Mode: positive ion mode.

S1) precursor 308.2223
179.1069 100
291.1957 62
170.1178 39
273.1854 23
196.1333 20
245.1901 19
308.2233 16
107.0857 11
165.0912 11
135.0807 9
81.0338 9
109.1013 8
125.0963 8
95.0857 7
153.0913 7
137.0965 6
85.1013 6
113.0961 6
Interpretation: Composition C18H30NO3+; not identified further. (p = 0.99). Retention 9.6 min.
Peaks:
81.0338 C5H5O+
85.1013 C6H13+
95.0857 C7H11+
107.0857 C8H11+
109.1013 C8H13+
113.0961 C7H13O+
125.0963 C8H13O+
135.0807 C9H11O+
137.0965 C9H13O+
153.0913 C9H13O2+
165.0912 C10H13O2+
170.1178 C9H16NO2+
179.1069 C11H15O2+
196.1333 C11H18NO2+
245.1901 C17H25O+ (loss of CH5NO2)
273.1854 C18H25O2+ (loss of H2O + NH3)
291.1957 C18H27O3+ (loss of NH3)
308.2233 precursor

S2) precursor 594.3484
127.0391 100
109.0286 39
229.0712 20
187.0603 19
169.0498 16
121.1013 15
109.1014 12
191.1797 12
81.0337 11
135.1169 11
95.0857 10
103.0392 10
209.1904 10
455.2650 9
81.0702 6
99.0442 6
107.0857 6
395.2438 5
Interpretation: C28H52NO12+; most likely C28H48O12 as [M+NH4]+. No structure assigned. (p = 0.99). Retention 10.0 min.
Peaks:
81.0337 C5H5O+
81.0702 C6H9+
95.0857 C7H11+
99.0442 C5H7O2+
103.0392 C4H7O3+
107.0857 C8H11+
109.0286 C6H5O2+
109.1014 C8H13+
121.1013 C9H13+
127.0391 C6H7O3+
135.1169 C10H15+
169.0498 C8H9O4+
187.0603 C8H11O5+
191.1797 C14H23+
209.1904 C14H25O+
229.0712 C10H13O6+

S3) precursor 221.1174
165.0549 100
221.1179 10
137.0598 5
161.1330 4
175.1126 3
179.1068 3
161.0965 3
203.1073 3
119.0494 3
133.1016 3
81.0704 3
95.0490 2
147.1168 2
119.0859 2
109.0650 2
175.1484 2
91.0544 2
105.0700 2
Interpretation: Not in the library, but it fragments like 1-[3-hydroxy-2-(2-hydroxypropan-2-yl)-2,3-dihydro-1-benzofuran-5-yl]ethanone (CC(=O)c1ccc2c(c1)C(O)C(C(C)(C)O)O2) offset by -15.9949 = -O. Likely C13H16O3, observed as [M+H]+. Treat the relationship as a lead only. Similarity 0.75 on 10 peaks. Retention 9.5 min.
Peaks:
91.0544 C7H7+
95.0490 C6H7O+
105.0700 C8H9+
119.0494 C8H7O+
133.1016 C10H13+ (loss of C3H4O3)
137.0598 C8H9O2+ (loss of C5H8O)
161.0965 C11H13O+ (loss of C2H4O2)
165.0549 C9H9O3+ (loss of C4H8)
175.1126 C12H15O+ (loss of CH2O2)
203.1073 C13H15O2+ (loss of H2O)
221.1179 precursor

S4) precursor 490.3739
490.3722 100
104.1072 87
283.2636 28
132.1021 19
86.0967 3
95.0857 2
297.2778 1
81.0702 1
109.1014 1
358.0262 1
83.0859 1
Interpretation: Composition C26H52NO7+; not identified further. (p = 0.99). Retention 10.0 min.
Peaks:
104.1072 C5H14NO+
132.1021 C6H14NO2+
283.2636 C18H35O2+
490.3722 precursor

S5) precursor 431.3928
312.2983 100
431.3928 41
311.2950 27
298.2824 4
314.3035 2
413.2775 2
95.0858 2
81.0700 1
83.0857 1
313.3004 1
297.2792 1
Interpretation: No annotation. Retention 10.6 min.

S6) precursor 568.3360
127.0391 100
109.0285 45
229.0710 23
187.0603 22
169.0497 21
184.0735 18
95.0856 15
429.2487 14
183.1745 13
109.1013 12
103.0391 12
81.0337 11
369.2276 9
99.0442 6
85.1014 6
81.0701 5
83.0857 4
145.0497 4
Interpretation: C26H50NO12+; most likely C26H46O12 as [M+NH4]+. No structure assigned. Class: Saccharolipids. (p = 0.99). Retention 9.8 min.
Peaks:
81.0337 C5H5O+
81.0701 C6H9+
83.0857 C6H11+
85.1014 C6H13+
95.0856 C7H11+
99.0442 C5H7O2+
103.0391 C4H7O3+
109.0285 C6H5O2+
109.1013 C8H13+
127.0391 C6H7O3+
145.0497 C6H9O4+
169.0497 C8H9O4+
183.1745 C12H23O+
184.0735 C9H12O4+•
187.0603 C8H11O5+
229.0710 C10H13O6+

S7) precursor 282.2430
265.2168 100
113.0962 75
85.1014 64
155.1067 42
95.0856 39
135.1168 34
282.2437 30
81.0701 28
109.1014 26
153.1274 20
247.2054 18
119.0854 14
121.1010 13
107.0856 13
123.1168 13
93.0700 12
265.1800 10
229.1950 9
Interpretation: Best ion formula, uncertain: C17H32NO2+. This ion alone may not settle the call. (p = 0.87). Retention 9.8 min.
Peaks:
81.0701 C6H9+
85.1014 C6H13+
93.0700 C7H9+
95.0856 C7H11+
107.0856 C8H11+
109.1014 C8H13+
113.0962 C7H13O+
119.0854 C9H11+
121.1010 C9H13+
123.1168 C9H15+
135.1168 C10H15+
153.1274 C10H17O+
155.1067 C9H15O2+
229.1950 C17H25+ (loss of 2 H2O + NH3)
247.2054 C17H27O+ (loss of H2O + NH3)
265.2168 C17H29O2+ (loss of NH3)
282.2437 precursor

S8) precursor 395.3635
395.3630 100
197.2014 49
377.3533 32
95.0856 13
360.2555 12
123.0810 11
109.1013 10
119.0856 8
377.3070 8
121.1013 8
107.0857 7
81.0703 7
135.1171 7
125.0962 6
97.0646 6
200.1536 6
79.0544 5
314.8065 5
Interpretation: Best ion formula, uncertain: C24H47N2O2+. (p = 0.87). Retention 9.9 min.
Peaks:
79.0544 C6H7+
81.0703 C6H9+
95.0856 C7H11+
97.0646 C6H9O+
107.0857 C8H11+
109.1013 C8H13+
119.0856 C9H11+
121.1013 C9H13+
123.0810 C8H11O+
125.0962 C8H13O+
135.1171 C10H15+
197.2014 C12H25N2+
377.3533 C24H45N2O+ (loss of H2O)
395.3630 precursor

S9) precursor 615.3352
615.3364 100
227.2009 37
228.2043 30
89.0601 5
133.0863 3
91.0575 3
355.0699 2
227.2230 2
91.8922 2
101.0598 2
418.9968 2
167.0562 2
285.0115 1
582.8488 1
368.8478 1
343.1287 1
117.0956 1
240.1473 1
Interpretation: C29H52NaO12+; most likely C29H52O12 as [M+Na]+. No structure assigned. Class: Saccharolipids. This ion alone may not settle the call. (p = 0.90). Retention 10.4 min.
Peaks:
89.0601 C4H9O2+
101.0598 C5H9O2+
133.0863 C6H13O3+
167.0562 C5H11O6+
227.2009 C14H27O2+
615.3364 precursor

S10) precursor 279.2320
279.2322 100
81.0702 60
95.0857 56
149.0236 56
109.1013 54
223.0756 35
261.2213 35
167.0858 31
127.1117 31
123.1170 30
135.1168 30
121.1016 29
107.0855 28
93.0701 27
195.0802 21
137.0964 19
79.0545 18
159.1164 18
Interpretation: Composition C18H31O2+; not identified further. (p = 1.00). Retention 10.1 min.
Peaks:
79.0545 C6H7+
81.0702 C6H9+
93.0701 C7H9+
95.0857 C7H11+
107.0855 C8H11+
109.1013 C8H13+
121.1016 C9H13+
123.1170 C9H15+
127.1117 C8H15O+
135.1168 C10H15+
137.0964 C9H13O+
261.2213 C18H29O+ (loss of H2O)
279.2322 precursor

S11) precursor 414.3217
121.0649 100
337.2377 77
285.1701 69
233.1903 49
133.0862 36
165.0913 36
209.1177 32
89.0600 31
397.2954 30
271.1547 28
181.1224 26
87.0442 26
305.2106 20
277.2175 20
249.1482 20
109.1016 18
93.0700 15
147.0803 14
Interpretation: Composition C23H44NO5+; not identified further. Class: Benzene and substituted derivatives. (p = 1.00). Retention 10.5 min.
Peaks:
87.0442 C4H7O2+
93.0700 C7H9+
109.1016 C8H13+
121.0649 C8H9O+
147.0803 C10H11O+
165.0913 C10H13O2+
181.1224 C11H17O2+
209.1177 C12H17O3+
271.1547 C14H23O5+
285.1701 C15H25O5+
337.2377 C20H33O4+ (loss of C3H11NO)
397.2954 C23H41O5+ (loss of NH3)

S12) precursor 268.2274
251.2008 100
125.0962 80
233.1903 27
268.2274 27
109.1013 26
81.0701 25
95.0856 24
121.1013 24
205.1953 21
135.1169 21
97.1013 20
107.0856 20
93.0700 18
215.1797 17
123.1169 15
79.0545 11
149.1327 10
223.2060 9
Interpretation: Composition C16H30NO2+; not identified further. (p = 0.99). Retention 9.5 min.
Peaks:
79.0545 C6H7+
81.0701 C6H9+
93.0700 C7H9+
95.0856 C7H11+
97.1013 C7H13+
107.0856 C8H11+
109.1013 C8H13+
121.1013 C9H13+
123.1169 C9H15+
125.0962 C8H13O+
135.1169 C10H15+
149.1327 C11H17+
205.1953 C15H25+ (loss of CH5NO2)
215.1797 C16H23+ (loss of 2 H2O + NH3)
223.2060 C15H27O+ (loss of CH3NO)
233.1903 C16H25O+ (loss of H2O + NH3)
251.2008 C16H27O2+ (loss of NH3)
268.2274 precursor

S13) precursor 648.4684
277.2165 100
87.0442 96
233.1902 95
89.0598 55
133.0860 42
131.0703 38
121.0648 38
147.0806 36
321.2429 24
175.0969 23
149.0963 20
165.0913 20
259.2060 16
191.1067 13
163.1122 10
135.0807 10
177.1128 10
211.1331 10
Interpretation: C34H66NO10+; most likely C34H62O10 as [M+NH4]+. No structure assigned. (p = 0.92). Retention 10.5 min.
Peaks:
87.0442 C4H7O2+
121.0648 C8H9O+
131.0703 C6H11O3+
135.0807 C9H11O+
147.0806 C10H11O+
149.0963 C10H13O+
163.1122 C11H15O+
165.0913 C10H13O2+
175.0969 C8H15O4+
191.1067 C12H15O2+
211.1331 C12H19O3+
233.1902 C16H25O+
259.2060 C18H27O+
277.2165 C18H29O2+
321.2429 C20H33O3+

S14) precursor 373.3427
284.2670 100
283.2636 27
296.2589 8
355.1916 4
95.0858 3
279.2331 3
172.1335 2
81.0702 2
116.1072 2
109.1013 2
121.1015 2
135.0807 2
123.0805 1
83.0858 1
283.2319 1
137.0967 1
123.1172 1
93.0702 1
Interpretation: No confident match or formula. Retention 10.1 min.

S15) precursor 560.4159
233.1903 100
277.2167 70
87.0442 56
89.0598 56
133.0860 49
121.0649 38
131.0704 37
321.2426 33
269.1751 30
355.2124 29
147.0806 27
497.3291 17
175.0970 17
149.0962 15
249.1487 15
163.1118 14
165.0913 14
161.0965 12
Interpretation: C30H58NO8+; most likely C30H54O8 as [M+NH4]+. No structure assigned. (p = 0.99). Retention 10.6 min.
Peaks:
87.0442 C4H7O2+
121.0649 C8H9O+
131.0704 C6H11O3+
147.0806 C10H11O+
149.0962 C10H13O+
161.0965 C11H13O+
163.1118 C11H15O+
165.0913 C10H13O2+
175.0970 C8H15O4+
233.1903 C16H25O+
249.1487 C15H21O3+
269.1751 C15H25O4+
277.2167 C18H29O2+

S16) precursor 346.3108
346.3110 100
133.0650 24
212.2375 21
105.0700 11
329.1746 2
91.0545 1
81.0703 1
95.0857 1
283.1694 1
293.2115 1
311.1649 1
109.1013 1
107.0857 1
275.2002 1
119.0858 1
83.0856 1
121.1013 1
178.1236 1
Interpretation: C23H40NO+; most likely C23H40NO as [M]+. No structure assigned. (p = 0.77). Retention 9.5 min.
Peaks:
81.0703 C6H9+
91.0545 C7H7+
95.0857 C7H11+
105.0700 C8H9+
133.0650 C9H9O+
212.2375 C14H30N+
346.3110 precursor
Chance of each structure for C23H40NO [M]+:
CCCCCCCCCCCC[N+](C)(C)Cc1ccc(C(C)=O)cc1 (in silico) (0.18)
not listed (0.82)

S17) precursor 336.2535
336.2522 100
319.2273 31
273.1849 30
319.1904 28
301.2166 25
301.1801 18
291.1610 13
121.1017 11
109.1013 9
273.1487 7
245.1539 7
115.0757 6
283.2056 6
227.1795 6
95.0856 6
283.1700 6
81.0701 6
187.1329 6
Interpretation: C20H34NO3+; most likely C20H30O3 as [M+NH4]+. No structure assigned. (p = 0.93). Retention 9.6 min.
Peaks:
81.0701 C6H9+
95.0856 C7H11+
109.1013 C8H13+
115.0757 C6H11O2+
121.1017 C9H13+
187.1329 C10H19O3+
227.1795 C17H23+
273.1849 C18H25O2+ (loss of C2H9NO)
283.2056 C20H27O+ (loss of 2 H2O + NH3)
301.2166 C20H29O2+ (loss of H2O + NH3)
319.2273 C20H31O3+ (loss of NH3)
336.2522 precursor

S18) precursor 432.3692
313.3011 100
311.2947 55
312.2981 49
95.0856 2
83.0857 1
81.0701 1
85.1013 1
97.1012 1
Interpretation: No confident match or formula. Retention 10.4 min.

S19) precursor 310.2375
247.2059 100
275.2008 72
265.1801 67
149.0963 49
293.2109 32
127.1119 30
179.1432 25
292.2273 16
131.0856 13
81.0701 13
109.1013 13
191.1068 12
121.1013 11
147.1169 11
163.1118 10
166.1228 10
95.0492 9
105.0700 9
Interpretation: Composition C18H32NO3+; not identified further. (p = 1.00). Retention 9.7 min.
Peaks:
81.0701 C6H9+
95.0492 C6H7O+
105.0700 C8H9+
109.1013 C8H13+
121.1013 C9H13+
127.1119 C8H15O+
131.0856 C10H11+
147.1169 C11H15+
149.0963 C10H13O+
163.1118 C11H15O+
166.1228 C10H16NO+
179.1432 C12H19O+
247.2059 C17H27O+ (loss of CH5NO2)
265.1801 C16H25O3+ (loss of C2H7N)
275.2008 C18H27O2+ (loss of H2O + NH3)
292.2273 C18H30NO2+ (loss of H2O)
293.2109 C18H29O3+ (loss of NH3)

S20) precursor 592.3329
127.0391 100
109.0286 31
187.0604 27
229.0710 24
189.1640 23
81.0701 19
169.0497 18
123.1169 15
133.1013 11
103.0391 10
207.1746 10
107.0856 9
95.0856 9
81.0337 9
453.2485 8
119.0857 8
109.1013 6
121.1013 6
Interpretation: C28H50NO12+; most likely C28H46O12 as [M+NH4]+. No structure assigned. (p = 0.99). Retention 9.8 min.
Peaks:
81.0337 C5H5O+
81.0701 C6H9+
95.0856 C7H11+
103.0391 C4H7O3+
107.0856 C8H11+
109.0286 C6H5O2+
109.1013 C8H13+
119.0857 C9H11+
121.1013 C9H13+
123.1169 C9H15+
127.0391 C6H7O3+
133.1013 C10H13+
169.0497 C8H9O4+
187.0604 C8H11O5+
189.1640 C14H21+
207.1746 C14H23O+
229.0710 C10H13O6+

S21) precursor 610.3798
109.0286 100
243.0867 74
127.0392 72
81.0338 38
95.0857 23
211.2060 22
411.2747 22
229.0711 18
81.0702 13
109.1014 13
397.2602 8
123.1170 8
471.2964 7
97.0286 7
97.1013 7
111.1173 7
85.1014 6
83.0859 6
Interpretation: C29H56NO12+; most likely C29H52O12 as [M+NH4]+. No structure assigned. Class: Saccharolipids. (p = 0.96). Retention 10.6 min.
Peaks:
81.0338 C5H5O+
81.0702 C6H9+
83.0859 C6H11+
85.1014 C6H13+
95.0857 C7H11+
97.0286 C5H5O2+
97.1013 C7H13+
109.0286 C6H5O2+
109.1014 C8H13+
111.1173 C8H15+
123.1170 C9H15+
127.0392 C6H7O3+
211.2060 C14H27O+
229.0711 C10H13O6+
243.0867 C11H15O6+

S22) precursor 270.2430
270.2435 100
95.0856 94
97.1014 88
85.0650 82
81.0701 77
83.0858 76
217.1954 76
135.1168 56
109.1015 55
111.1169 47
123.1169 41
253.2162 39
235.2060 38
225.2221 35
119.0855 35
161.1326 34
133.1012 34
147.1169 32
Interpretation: Composition C16H32NO2+; not identified further. (p = 0.99). Retention 9.7 min.
Peaks:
81.0701 C6H9+
83.0858 C6H11+
85.0650 C5H9O+
95.0856 C7H11+
97.1014 C7H13+
109.1015 C8H13+
111.1169 C8H15+
119.0855 C9H11+
123.1169 C9H15+
133.1012 C10H13+
135.1168 C10H15+
147.1169 C11H15+
217.1954 C16H25+ (loss of 2 H2O + NH3)
225.2221 C15H29O+ (loss of CH3NO)
235.2060 C16H27O+ (loss of H2O + NH3)
253.2162 C16H29O2+ (loss of NH3)
270.2435 precursor

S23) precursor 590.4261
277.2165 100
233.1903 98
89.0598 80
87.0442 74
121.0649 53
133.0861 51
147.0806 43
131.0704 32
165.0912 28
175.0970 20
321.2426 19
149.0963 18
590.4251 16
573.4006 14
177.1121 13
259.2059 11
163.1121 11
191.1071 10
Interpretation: C31H60NO9+; most likely C31H56O9 as [M+NH4]+. No structure assigned. (p = 0.99). Retention 10.4 min.
Peaks:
87.0442 C4H7O2+
121.0649 C8H9O+
131.0704 C6H11O3+
147.0806 C10H11O+
149.0963 C10H13O+
163.1121 C11H15O+
165.0912 C10H13O2+
175.0970 C8H15O4+
191.1071 C12H15O2+
233.1903 C16H25O+
259.2059 C18H27O+
277.2165 C18H29O2+
321.2426 C20H33O3+
573.4006 C31H57O9+ (loss of NH3)
590.4251 precursor

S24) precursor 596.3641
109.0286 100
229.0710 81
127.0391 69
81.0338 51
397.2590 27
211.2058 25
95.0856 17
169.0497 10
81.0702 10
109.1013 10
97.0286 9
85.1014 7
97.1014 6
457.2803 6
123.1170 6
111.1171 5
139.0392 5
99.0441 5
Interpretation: C28H54NO12+; most likely C28H50O12 as [M+NH4]+. No structure assigned. Class: Saccharolipids. (p = 0.99). Retention 10.4 min.
Peaks:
81.0338 C5H5O+
81.0702 C6H9+
85.1014 C6H13+
95.0856 C7H11+
97.0286 C5H5O2+
97.1014 C7H13+
99.0441 C5H7O2+
109.0286 C6H5O2+
109.1013 C8H13+
111.1171 C8H15+
123.1170 C9H15+
127.0391 C6H7O3+
139.0392 C7H7O3+
169.0497 C8H9O4+
211.2058 C14H27O+
229.0710 C10H13O6+
Chance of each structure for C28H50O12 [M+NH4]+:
Ustilipid F3, CCCCCCCCCCCCCC(=O)OC1C(OC(C)=O)C(CO)OC(OCC(O)C(O)CO)C1OC(C)=O (0.07)
CCCCCCCCCCCCCC(=O)OC1C(O)C(COC(C)=O)OC(OCC(O)C(O)CO)C1OC(C)=O (in silico) (0.03)
not listed (0.90)

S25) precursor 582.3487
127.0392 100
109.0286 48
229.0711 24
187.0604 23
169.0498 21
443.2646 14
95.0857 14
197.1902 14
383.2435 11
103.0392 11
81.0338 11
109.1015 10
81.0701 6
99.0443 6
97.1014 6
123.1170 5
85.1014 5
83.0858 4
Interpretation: C27H52NO12+; most likely C27H48O12 as [M+NH4]+. No structure assigned. (p = 0.99). Retention 10.1 min.
Peaks:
81.0338 C5H5O+
81.0701 C6H9+
83.0858 C6H11+
85.1014 C6H13+
95.0857 C7H11+
97.1014 C7H13+
99.0443 C5H7O2+
103.0392 C4H7O3+
109.0286 C6H5O2+
109.1015 C8H13+
123.1170 C9H15+
127.0392 C6H7O3+
169.0498 C8H9O4+
187.0604 C8H11O5+
197.1902 C13H25O+
229.0711 C10H13O6+

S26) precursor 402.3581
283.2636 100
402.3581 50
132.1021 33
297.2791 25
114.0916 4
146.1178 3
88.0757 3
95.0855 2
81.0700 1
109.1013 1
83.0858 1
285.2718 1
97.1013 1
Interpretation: Best ion formula, uncertain: C23H48NO4+. (p = 0.68). Retention 10.1 min.
Peaks:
114.0916 C6H12NO+
132.1021 C6H14NO2+
283.2636 C18H35O2+
297.2791 C19H37O2+
402.3581 precursor

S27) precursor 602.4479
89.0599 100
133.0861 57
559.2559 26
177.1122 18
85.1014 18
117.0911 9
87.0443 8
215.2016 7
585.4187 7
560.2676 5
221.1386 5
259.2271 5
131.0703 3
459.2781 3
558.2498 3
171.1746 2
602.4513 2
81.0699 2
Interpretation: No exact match. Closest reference: Polidocanol, CCCCCCCCCCCCOCCOCCOCCOCCOCCOCCOCCOCCOCCO ([M+NH4]+ 600.4681), shifted by +1.9793 (+O -CH2). Formula C29H60O11, [M+NH4]+. The formula is firmer than the structure. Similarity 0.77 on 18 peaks. Retention 9.9 min.
Peaks:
85.1014 C6H13+
87.0443 C4H7O2+
89.0599 C4H9O2+
117.0911 C6H13O2+
131.0703 C6H11O3+
133.0861 C6H13O3+
171.1746 C11H23O+
177.1122 C8H17O4+
215.2016 C13H27O2+
221.1386 C10H21O5+
259.2271 C15H31O3+
602.4513 precursor

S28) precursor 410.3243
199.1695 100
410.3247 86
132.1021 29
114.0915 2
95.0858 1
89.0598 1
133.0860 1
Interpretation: C22H45NNaO4+; most likely C22H45NO4 as [M+Na]+. No structure assigned. Class: Fatty Acyls. This ion alone may not settle the call. (p = 0.92). Retention 9.9 min.
Peaks:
132.1021 C6H14NO2+
199.1695 C12H23O2+
410.3247 precursor

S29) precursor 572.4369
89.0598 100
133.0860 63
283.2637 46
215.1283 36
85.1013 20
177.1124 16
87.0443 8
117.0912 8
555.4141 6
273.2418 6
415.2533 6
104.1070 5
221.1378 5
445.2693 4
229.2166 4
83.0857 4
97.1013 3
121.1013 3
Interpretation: C28H62NO10+; most likely C28H58O10 as [M+NH4]+. No structure assigned. Class: Organooxygen compounds. (p = 0.96). Retention 10.2 min.
Peaks:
85.1013 C6H13+
87.0443 C4H7O2+
89.0598 C4H9O2+
117.0912 C6H13O2+
133.0860 C6H13O3+
177.1124 C8H17O4+
215.1283 C11H19O4+
221.1378 C10H21O5+
283.2637 C18H35O2+
415.2533 C18H39O10+
Chance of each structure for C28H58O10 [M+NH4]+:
CCCCCCCCCCOCCOCCOCCOCCOCCOCCOCCOCCOCCO (0.49)
CC(C)CCCCCCCOCCOCCOCCOCCOCCOCCOCCOCCOCCO (0.04)
not listed (0.47)

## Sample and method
Source given for the study: Ocean Environmental Samples
Instrument: Q Exactive
Run details: method: Q Exactive LC-MS
Study: 220420 PlumesBlooms EnvMetabOrbi
Keywords: Ocean
MassIVE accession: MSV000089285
